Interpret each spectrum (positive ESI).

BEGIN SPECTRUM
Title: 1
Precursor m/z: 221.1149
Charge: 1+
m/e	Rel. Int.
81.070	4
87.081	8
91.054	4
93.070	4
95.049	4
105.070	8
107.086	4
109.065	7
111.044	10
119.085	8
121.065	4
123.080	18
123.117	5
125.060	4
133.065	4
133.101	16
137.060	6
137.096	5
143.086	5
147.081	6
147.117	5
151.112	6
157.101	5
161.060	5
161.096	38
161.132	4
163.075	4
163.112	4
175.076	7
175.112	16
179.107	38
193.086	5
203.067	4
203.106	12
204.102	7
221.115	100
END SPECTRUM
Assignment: Ion formula C11H18NaO3+; adduct and structure open. This ion alone may not settle the call. Confidence 0.94. Retention time: 5.3 min.
Fragment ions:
  m/z 81.070 C6H9+
  m/z 87.081 C5H11O+
  m/z 91.054 C7H7+
  m/z 93.070 C7H9+
  m/z 95.049 C6H7O+
  m/z 105.070 C8H9+
  m/z 107.086 C8H11+
  m/z 109.065 C7H9O+
  m/z 111.044 C6H7O2+
  m/z 119.085 C9H11+
  m/z 121.065 C8H9O+
  m/z 123.117 C9H15+ loss of C2H3NaO3
  m/z 125.060 C7H9O2+ loss of C4H9NaO
  m/z 133.065 C9H9O+ loss of C2H9NaO2
  m/z 133.101 C10H13+ loss of CH5NaO3
  m/z 137.060 C8H9O2+ loss of C3H9NaO
  m/z 137.096 C9H13O+ loss of C2H5NaO2
  m/z 143.086 C11H11+ loss of H7NaO3
  m/z 147.081 C10H11O+ loss of CH7NaO2
  m/z 147.117 C11H15+ loss of H3NaO3
  m/z 151.112 C10H15O+ loss of CH3NaO2
  m/z 161.096 C11H13O+ loss of H5NaO2
  m/z 163.112 C11H15O+ loss of H3NaO2
  m/z 179.107 C11H15O2+ loss of H3NaO
  m/z 221.115 precursor

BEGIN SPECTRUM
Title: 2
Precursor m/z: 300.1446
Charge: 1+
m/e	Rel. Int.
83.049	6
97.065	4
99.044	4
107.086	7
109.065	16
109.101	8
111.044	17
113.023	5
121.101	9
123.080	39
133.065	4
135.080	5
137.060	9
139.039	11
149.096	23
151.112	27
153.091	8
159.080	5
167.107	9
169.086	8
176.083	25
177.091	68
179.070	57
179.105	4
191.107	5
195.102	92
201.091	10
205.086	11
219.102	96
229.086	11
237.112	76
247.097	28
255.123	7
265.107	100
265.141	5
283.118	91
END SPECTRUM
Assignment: Likely formula C14H18O6 ([M+NH4]+, ion C14H22NO6+). Confidence 0.96. Retention time: 5.2 min.
Fragment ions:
  m/z 83.049 C5H7O+
  m/z 99.044 C5H7O2+
  m/z 107.086 C8H11+
  m/z 109.065 C7H9O+
  m/z 109.101 C8H13+
  m/z 111.044 C6H7O2+
  m/z 113.023 C5H5O3+
  m/z 133.065 C9H9O+
  m/z 135.080 C9H11O+
  m/z 137.060 C8H9O2+
  m/z 139.039 C7H7O3+
  m/z 149.096 C10H13O+
  m/z 151.112 C10H15O+
  m/z 153.091 C9H13O2+
  m/z 159.080 C11H11O+
  m/z 167.107 C10H15O2+
  m/z 169.086 C9H13O3+
  m/z 176.083 C11H12O2+•
  m/z 177.091 C11H13O2+
  m/z 179.070 C10H11O3+
  m/z 191.107 C12H15O2+
  m/z 195.102 C11H15O3+
  m/z 201.091 C13H13O2+ loss of CH9NO4
  m/z 205.086 C12H13O3+ loss of C2H9NO3
  m/z 219.102 C13H15O3+ loss of CH7NO3
  m/z 229.086 C14H13O3+ loss of H9NO3
  m/z 237.112 C13H17O4+ loss of CH5NO2
  m/z 247.097 C14H15O4+ loss of 2 H2O + NH3
  m/z 255.123 C13H19O5+ loss of CH3NO
  m/z 265.107 C14H17O5+ loss of H2O + NH3
  m/z 283.118 C14H19O6+ loss of NH3

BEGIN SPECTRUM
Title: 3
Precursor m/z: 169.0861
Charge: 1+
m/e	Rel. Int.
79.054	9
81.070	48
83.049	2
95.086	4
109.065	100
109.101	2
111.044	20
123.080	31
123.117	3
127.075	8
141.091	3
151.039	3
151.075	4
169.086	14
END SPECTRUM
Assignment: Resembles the [M+H-H2O]+ spectrum of Vanylglycol (COc1cc(C(O)CO)ccc1O, m/z 167.0703); the precursor differs by +H2. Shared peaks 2, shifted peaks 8. Ion formula C9H13O3+. Treat the relationship as a lead only. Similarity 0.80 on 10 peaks. Retention time: 5.2 min.
Fragment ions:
  m/z 79.054 C6H7+ loss of C3H6O3
  m/z 81.070 C6H9+ loss of C3H4O3
  m/z 83.049 C5H7O+ loss of C4H6O2
  m/z 109.065 C7H9O+ loss of C2H4O2
  m/z 111.044 C6H7O2+ loss of C3H6O
  m/z 127.075 C7H11O2+ loss of C2H2O
  m/z 151.075 C9H11O2+ loss of H2O
  m/z 169.086 precursor

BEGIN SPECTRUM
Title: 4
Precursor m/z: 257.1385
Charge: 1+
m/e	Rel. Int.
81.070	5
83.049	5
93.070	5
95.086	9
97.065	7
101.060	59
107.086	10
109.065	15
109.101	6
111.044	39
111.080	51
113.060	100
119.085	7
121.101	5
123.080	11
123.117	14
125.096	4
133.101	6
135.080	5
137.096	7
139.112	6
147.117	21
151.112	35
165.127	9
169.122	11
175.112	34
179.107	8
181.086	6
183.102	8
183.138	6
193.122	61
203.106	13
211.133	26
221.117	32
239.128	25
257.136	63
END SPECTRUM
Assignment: No annotation. Retention time: 5.2 min.

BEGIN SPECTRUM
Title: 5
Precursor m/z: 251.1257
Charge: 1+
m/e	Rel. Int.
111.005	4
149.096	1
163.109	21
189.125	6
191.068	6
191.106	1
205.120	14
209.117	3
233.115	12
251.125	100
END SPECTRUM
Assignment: Likely formula C12H20O4 ([M+Na]+, ion C12H20NaO4+). Confidence 0.95. Retention time: 5.3 min.
Fragment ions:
  m/z 111.005 C3H4NaO3+
  m/z 149.096 C10H13O+
  m/z 163.109 C9H16NaO+ loss of C3H4O3
  m/z 189.125 C11H18NaO+ loss of CH2O3
  m/z 191.068 C9H12NaO3+ loss of C3H8O
  m/z 191.106 C12H15O2+ loss of H5NaO2
  m/z 205.120 C11H18NaO2+ loss of CH2O2
  m/z 209.117 C12H17O3+ loss of H3NaO
  m/z 233.115 C12H18NaO3+ loss of H2O
  m/z 251.125 precursor

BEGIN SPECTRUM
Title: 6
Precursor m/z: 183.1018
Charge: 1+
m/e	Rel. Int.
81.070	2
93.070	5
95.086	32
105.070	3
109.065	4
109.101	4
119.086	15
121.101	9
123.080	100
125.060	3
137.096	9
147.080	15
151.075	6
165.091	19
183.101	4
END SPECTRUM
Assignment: Likely formula C10H14O3 ([M+H]+, ion C10H15O3+). Confidence 0.89. Retention time: 5.2 min.
Fragment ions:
  m/z 93.070 C7H9+ loss of C3H6O3
  m/z 95.086 C7H11+ loss of C3H4O3
  m/z 109.065 C7H9O+ loss of C3H6O2
  m/z 109.101 C8H13+ loss of C2H2O3
  m/z 119.086 C9H11+ loss of CH2O2 + H2O
  m/z 137.096 C9H13O+ loss of CH2O2
  m/z 147.080 C10H11O+ loss of 2 H2O
  m/z 151.075 C9H11O2+ loss of CH4O
  m/z 165.091 C10H13O2+ loss of H2O
  m/z 183.101 precursor

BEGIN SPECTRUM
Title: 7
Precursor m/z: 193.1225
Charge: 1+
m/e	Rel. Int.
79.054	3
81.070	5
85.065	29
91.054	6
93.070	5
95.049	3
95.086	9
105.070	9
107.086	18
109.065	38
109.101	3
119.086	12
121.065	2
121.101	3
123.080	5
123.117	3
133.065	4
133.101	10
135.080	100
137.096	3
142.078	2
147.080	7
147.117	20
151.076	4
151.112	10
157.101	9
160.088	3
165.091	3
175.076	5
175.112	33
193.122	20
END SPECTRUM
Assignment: Ion formula C12H17O2+; adduct and structure open. Confidence 1.00. Retention time: 5.3 min.
Fragment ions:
  m/z 81.070 C6H9+
  m/z 85.065 C5H9O+
  m/z 91.054 C7H7+
  m/z 93.070 C7H9+
  m/z 95.086 C7H11+ loss of C5H6O2
  m/z 105.070 C8H9+ loss of C4H8O2
  m/z 107.086 C8H11+ loss of C4H6O2
  m/z 109.065 C7H9O+ loss of C5H8O
  m/z 119.086 C9H11+ loss of C3H6O2
  m/z 133.101 C10H13+ loss of C2H4O2
  m/z 135.080 C9H11O+ loss of C3H6O
  m/z 147.080 C10H11O+ loss of C2H6O
  m/z 147.117 C11H15+ loss of CH2O2
  m/z 151.112 C10H15O+ loss of C2H2O
  m/z 157.101 C12H13+ loss of 2 H2O
  m/z 175.112 C12H15O+ loss of H2O
  m/z 193.122 precursor

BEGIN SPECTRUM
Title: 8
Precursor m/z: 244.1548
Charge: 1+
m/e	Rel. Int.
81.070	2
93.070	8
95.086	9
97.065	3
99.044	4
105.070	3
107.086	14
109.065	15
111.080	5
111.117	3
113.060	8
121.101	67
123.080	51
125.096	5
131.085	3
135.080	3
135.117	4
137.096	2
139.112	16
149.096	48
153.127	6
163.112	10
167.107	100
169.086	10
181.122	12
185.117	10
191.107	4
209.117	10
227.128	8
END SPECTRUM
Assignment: Ion formula C12H22NO4+; adduct and structure open. Confidence 1.00. Retention time: 5.2 min.
Fragment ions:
  m/z 93.070 C7H9+
  m/z 95.086 C7H11+
  m/z 107.086 C8H11+
  m/z 109.065 C7H9O+
  m/z 111.080 C7H11O+
  m/z 113.060 C6H9O2+
  m/z 125.096 C8H13O+
  m/z 139.112 C9H15O+
  m/z 149.096 C10H13O+ loss of C2H9NO3
  m/z 153.127 C10H17O+ loss of C2H5NO3
  m/z 163.112 C11H15O+ loss of CH7NO3
  m/z 167.107 C10H15O2+ loss of C2H7NO2
  m/z 169.086 C9H13O3+ loss of C3H9NO
  m/z 181.122 C11H17O2+ loss of CH5NO2
  m/z 185.117 C10H17O3+ loss of C2H5NO
  m/z 209.117 C12H17O3+ loss of H2O + NH3
  m/z 227.128 C12H19O4+ loss of NH3

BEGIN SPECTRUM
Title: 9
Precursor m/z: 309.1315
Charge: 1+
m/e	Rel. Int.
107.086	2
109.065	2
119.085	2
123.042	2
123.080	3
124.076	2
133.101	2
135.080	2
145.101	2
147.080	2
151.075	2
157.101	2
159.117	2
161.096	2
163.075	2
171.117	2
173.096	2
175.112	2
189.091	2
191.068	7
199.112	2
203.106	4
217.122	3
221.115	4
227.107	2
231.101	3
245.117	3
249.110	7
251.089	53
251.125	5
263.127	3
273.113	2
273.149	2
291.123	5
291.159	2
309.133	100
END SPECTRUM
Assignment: Likely formula C14H22O6 ([M+Na]+, ion C14H22NaO6+). Confidence 0.93. Retention time: 5.2 min.
Fragment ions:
  m/z 135.080 C9H11O+
  m/z 161.096 C11H13O+
  m/z 175.112 C12H15O+
  m/z 191.068 C9H12NaO3+
  m/z 203.106 C13H15O2+
  m/z 217.122 C14H17O2+ loss of H5NaO4
  m/z 221.115 C11H18NaO3+ loss of C3H4O3
  m/z 249.110 C12H18NaO4+ loss of C2H4O2
  m/z 251.089 C11H16NaO5+ loss of C3H6O
  m/z 251.125 C12H20NaO4+ loss of C2H2O2
  m/z 309.133 precursor

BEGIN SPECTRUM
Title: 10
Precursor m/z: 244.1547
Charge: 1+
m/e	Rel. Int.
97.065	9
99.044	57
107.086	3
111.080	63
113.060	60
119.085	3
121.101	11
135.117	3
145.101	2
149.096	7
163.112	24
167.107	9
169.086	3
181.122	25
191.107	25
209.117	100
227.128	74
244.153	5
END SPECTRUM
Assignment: Ion formula C12H22NO4+; adduct and structure open. Confidence 1.00. Retention time: 5.3 min.
Fragment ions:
  m/z 97.065 C6H9O+
  m/z 99.044 C5H7O2+
  m/z 111.080 C7H11O+
  m/z 113.060 C6H9O2+
  m/z 149.096 C10H13O+ loss of C2H9NO3
  m/z 163.112 C11H15O+ loss of CH7NO3
  m/z 167.107 C10H15O2+ loss of C2H7NO2
  m/z 181.122 C11H17O2+ loss of CH5NO2
  m/z 191.107 C12H15O2+ loss of 2 H2O + NH3
  m/z 209.117 C12H17O3+ loss of H2O + NH3
  m/z 227.128 C12H19O4+ loss of NH3
  m/z 244.153 precursor

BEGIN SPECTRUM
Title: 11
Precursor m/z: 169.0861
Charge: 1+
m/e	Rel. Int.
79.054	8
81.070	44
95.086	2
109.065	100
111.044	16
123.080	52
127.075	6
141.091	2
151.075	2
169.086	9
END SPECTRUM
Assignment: Ion formula C9H13O3+; adduct and structure open. Confidence 1.00. Retention time: 5.3 min.
Fragment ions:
  m/z 79.054 C6H7+ loss of C3H6O3
  m/z 81.070 C6H9+ loss of C3H4O3
  m/z 109.065 C7H9O+ loss of C2H4O2
  m/z 111.044 C6H7O2+ loss of C3H6O
  m/z 127.075 C7H11O2+ loss of C2H2O
  m/z 169.086 precursor

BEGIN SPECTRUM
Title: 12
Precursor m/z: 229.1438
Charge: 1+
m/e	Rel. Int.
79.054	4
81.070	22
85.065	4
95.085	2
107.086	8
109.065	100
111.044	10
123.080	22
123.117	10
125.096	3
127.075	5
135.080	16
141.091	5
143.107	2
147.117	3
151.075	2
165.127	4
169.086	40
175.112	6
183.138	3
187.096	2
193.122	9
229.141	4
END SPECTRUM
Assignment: Likely formula C12H20O4 ([M+H]+, ion C12H21O4+). Confidence 0.96. Retention time: 5.3 min.
Fragment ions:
  m/z 79.054 C6H7+
  m/z 81.070 C6H9+
  m/z 85.065 C5H9O+
  m/z 107.086 C8H11+
  m/z 109.065 C7H9O+
  m/z 111.044 C6H7O2+
  m/z 123.117 C9H15+
  m/z 127.075 C7H11O2+
  m/z 135.080 C9H11O+ loss of C3H10O3
  m/z 141.091 C8H13O2+ loss of C4H8O2
  m/z 165.127 C11H17O+ loss of CH2O2 + H2O
  m/z 169.086 C9H13O3+ loss of C3H8O
  m/z 175.112 C12H15O+ loss of 3 H2O
  m/z 193.122 C12H17O2+ loss of 2 H2O
  m/z 229.141 precursor

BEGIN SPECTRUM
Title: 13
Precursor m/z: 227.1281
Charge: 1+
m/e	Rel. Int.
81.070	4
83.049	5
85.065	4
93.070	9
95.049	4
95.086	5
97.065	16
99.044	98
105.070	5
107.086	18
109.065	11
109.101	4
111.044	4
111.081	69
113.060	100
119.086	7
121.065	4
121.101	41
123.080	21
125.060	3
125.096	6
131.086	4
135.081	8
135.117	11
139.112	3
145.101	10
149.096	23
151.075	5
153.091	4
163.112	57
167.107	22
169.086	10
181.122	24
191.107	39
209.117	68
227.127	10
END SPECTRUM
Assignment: Ion formula C12H19O4+; adduct and structure open. Confidence 1.00. Retention time: 5.3 min.
Fragment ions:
  m/z 83.049 C5H7O+
  m/z 93.070 C7H9+
  m/z 95.086 C7H11+
  m/z 97.065 C6H9O+
  m/z 99.044 C5H7O2+
  m/z 105.070 C8H9+
  m/z 107.086 C8H11+
  m/z 109.065 C7H9O+
  m/z 109.101 C8H13+
  m/z 111.044 C6H7O2+
  m/z 111.081 C7H11O+
  m/z 113.060 C6H9O2+
  m/z 119.086 C9H11+
  m/z 121.065 C8H9O+
  m/z 125.096 C8H13O+
  m/z 131.086 C10H11+ loss of C2H8O4
  m/z 135.081 C9H11O+ loss of C3H8O3
  m/z 135.117 C10H15+ loss of C2H4O4
  m/z 145.101 C11H13+ loss of CH6O4
  m/z 149.096 C10H13O+ loss of C2H6O3
  m/z 151.075 C9H11O2+ loss of C3H8O2
  m/z 163.112 C11H15O+ loss of CH2O2 + H2O
  m/z 167.107 C10H15O2+ loss of C2H4O2
  m/z 169.086 C9H13O3+ loss of C3H6O
  m/z 181.122 C11H17O2+ loss of CH2O2
  m/z 191.107 C12H15O2+ loss of 2 H2O
  m/z 209.117 C12H17O3+ loss of H2O
  m/z 227.127 precursor

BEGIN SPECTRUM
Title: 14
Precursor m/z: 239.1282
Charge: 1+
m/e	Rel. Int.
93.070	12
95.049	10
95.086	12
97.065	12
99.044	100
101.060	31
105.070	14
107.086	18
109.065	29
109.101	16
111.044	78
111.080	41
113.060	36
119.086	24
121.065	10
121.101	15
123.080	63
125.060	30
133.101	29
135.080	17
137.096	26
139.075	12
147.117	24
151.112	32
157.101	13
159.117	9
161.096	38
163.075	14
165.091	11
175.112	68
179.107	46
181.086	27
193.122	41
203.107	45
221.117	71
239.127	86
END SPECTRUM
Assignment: Ion formula C13H19O4+; adduct and structure open. Confidence 1.00. Retention time: 5.2 min.
Fragment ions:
  m/z 93.070 C7H9+
  m/z 95.049 C6H7O+
  m/z 95.086 C7H11+
  m/z 97.065 C6H9O+
  m/z 99.044 C5H7O2+
  m/z 101.060 C5H9O2+
  m/z 105.070 C8H9+
  m/z 107.086 C8H11+
  m/z 109.065 C7H9O+
  m/z 109.101 C8H13+
  m/z 111.044 C6H7O2+
  m/z 111.080 C7H11O+
  m/z 113.060 C6H9O2+
  m/z 119.086 C9H11+
  m/z 121.065 C8H9O+
  m/z 125.060 C7H9O2+
  m/z 133.101 C10H13+
  m/z 135.080 C9H11O+
  m/z 137.096 C9H13O+
  m/z 139.075 C8H11O2+
  m/z 147.117 C11H15+ loss of C2H4O4
  m/z 151.112 C10H15O+ loss of C3H4O3
  m/z 157.101 C12H13+ loss of CH6O4
  m/z 159.117 C12H15+ loss of CH4O4
  m/z 161.096 C11H13O+ loss of C2H6O3
  m/z 163.075 C10H11O2+ loss of C3H8O2
  m/z 165.091 C10H13O2+ loss of C3H6O2
  m/z 175.112 C12H15O+ loss of CH2O2 + H2O
  m/z 179.107 C11H15O2+ loss of C2H4O2
  m/z 181.086 C10H13O3+ loss of C3H6O
  m/z 193.122 C12H17O2+ loss of CH2O2
  m/z 203.107 C13H15O2+ loss of 2 H2O
  m/z 221.117 C13H17O3+ loss of H2O
  m/z 239.127 precursor

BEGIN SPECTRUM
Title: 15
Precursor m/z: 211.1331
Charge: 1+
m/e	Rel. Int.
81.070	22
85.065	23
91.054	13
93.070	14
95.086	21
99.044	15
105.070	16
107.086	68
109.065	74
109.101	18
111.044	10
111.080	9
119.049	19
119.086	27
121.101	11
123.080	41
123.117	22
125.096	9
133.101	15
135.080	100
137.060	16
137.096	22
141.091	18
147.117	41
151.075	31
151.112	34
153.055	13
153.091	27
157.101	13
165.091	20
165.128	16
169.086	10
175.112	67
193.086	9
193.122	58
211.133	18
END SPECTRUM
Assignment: Likely formula C12H18O3 ([M+H]+, ion C12H19O3+). Confidence 0.79. Retention time: 5.3 min.
Fragment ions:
  m/z 81.070 C6H9+
  m/z 85.065 C5H9O+
  m/z 91.054 C7H7+
  m/z 93.070 C7H9+
  m/z 95.086 C7H11+
  m/z 99.044 C5H7O2+
  m/z 105.070 C8H9+
  m/z 107.086 C8H11+
  m/z 109.065 C7H9O+
  m/z 109.101 C8H13+
  m/z 111.044 C6H7O2+
  m/z 111.080 C7H11O+
  m/z 119.086 C9H11+ loss of C3H8O3
  m/z 123.117 C9H15+ loss of C3H4O3
  m/z 125.096 C8H13O+ loss of C4H6O2
  m/z 133.101 C10H13+ loss of C2H6O3
  m/z 135.080 C9H11O+ loss of C3H8O2
  m/z 137.060 C8H9O2+ loss of C4H10O
  m/z 137.096 C9H13O+ loss of C3H6O2
  m/z 141.091 C8H13O2+ loss of C4H6O
  m/z 147.117 C11H15+ loss of CH2O2 + H2O
  m/z 151.075 C9H11O2+ loss of C3H8O
  m/z 151.112 C10H15O+ loss of C2H4O2
  m/z 153.055 C8H9O3+ loss of C4H10
  m/z 153.091 C9H13O2+ loss of C3H6O
  m/z 157.101 C12H13+ loss of 3 H2O
  m/z 165.091 C10H13O2+ loss of C2H6O
  m/z 165.128 C11H17O+ loss of CH2O2
  m/z 169.086 C9H13O3+ loss of C3H6
  m/z 175.112 C12H15O+ loss of 2 H2O
  m/z 193.122 C12H17O2+ loss of H2O
  m/z 211.133 precursor

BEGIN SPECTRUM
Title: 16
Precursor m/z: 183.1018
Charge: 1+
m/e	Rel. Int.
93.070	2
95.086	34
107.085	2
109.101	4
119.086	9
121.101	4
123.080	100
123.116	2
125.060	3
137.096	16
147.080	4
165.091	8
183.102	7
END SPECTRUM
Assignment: Likely formula C10H14O3 ([M+H]+, ion C10H15O3+). Confidence 0.88. Retention time: 5.3 min.
Fragment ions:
  m/z 95.086 C7H11+ loss of C3H4O3
  m/z 109.101 C8H13+ loss of C2H2O3
  m/z 119.086 C9H11+ loss of CH2O2 + H2O
  m/z 137.096 C9H13O+ loss of CH2O2
  m/z 165.091 C10H13O2+ loss of H2O
  m/z 183.102 precursor

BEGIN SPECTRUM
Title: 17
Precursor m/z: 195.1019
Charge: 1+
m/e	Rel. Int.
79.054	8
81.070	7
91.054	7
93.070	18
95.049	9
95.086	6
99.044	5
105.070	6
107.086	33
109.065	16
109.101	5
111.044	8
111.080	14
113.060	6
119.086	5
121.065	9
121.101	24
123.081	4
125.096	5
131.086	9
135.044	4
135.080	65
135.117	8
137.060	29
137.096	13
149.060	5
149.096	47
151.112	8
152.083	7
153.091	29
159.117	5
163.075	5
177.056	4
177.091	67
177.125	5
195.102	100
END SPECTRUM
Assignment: Ion formula C11H15O3+; adduct and structure open. Confidence 1.00. Retention time: 5.2 min.
Fragment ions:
  m/z 79.054 C6H7+
  m/z 81.070 C6H9+
  m/z 91.054 C7H7+
  m/z 93.070 C7H9+
  m/z 95.049 C6H7O+
  m/z 95.086 C7H11+
  m/z 99.044 C5H7O2+ loss of C6H8O
  m/z 105.070 C8H9+ loss of C3H6O3
  m/z 107.086 C8H11+ loss of C3H4O3
  m/z 109.065 C7H9O+ loss of C4H6O2
  m/z 109.101 C8H13+ loss of C3H2O3
  m/z 111.044 C6H7O2+ loss of C5H8O
  m/z 111.080 C7H11O+ loss of C4H4O2
  m/z 113.060 C6H9O2+ loss of C5H6O
  m/z 119.086 C9H11+ loss of C2H4O3
  m/z 121.065 C8H9O+ loss of C3H6O2
  m/z 125.096 C8H13O+ loss of C3H2O2
  m/z 131.086 C10H11+ loss of CH2O2 + H2O
  m/z 135.044 C8H7O2+ loss of C3H8O
  m/z 135.080 C9H11O+ loss of C2H4O2
  m/z 137.060 C8H9O2+ loss of C3H6O
  m/z 137.096 C9H13O+ loss of C2H2O2
  m/z 149.060 C9H9O2+ loss of C2H6O
  m/z 149.096 C10H13O+ loss of CH2O2
  m/z 151.112 C10H15O+ loss of CO2
  m/z 153.091 C9H13O2+ loss of C2H2O
  m/z 163.075 C10H11O2+ loss of CH4O
  m/z 177.091 C11H13O2+ loss of H2O
  m/z 195.102 precursor

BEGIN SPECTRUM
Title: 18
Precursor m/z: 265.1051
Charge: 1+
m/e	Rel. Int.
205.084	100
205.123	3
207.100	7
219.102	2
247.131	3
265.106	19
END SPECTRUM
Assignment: Likely formula C12H18O5 ([M+Na]+, ion C12H18NaO5+). Confidence 0.95. Retention time: 5.2 min.
Fragment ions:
  m/z 205.084 C10H14NaO3+ loss of C2H4O2
  m/z 207.100 C10H16NaO3+ loss of C2H2O2
  m/z 265.106 precursor

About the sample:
Source given for the study: environmental samples
Mass spectrometer: Q Exactive
Study design: Non-targeted metabolomics of dissolved organic matter extracted from seawater of a Patagonian fjord. Samples were taken at several stations and depths.
Preparation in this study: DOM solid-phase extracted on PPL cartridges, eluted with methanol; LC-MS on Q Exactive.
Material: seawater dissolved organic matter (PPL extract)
Setting: water depth 2 m
Extract: PPL solid-phase extraction, methanol
Study: DOM - Patagonia Fjord
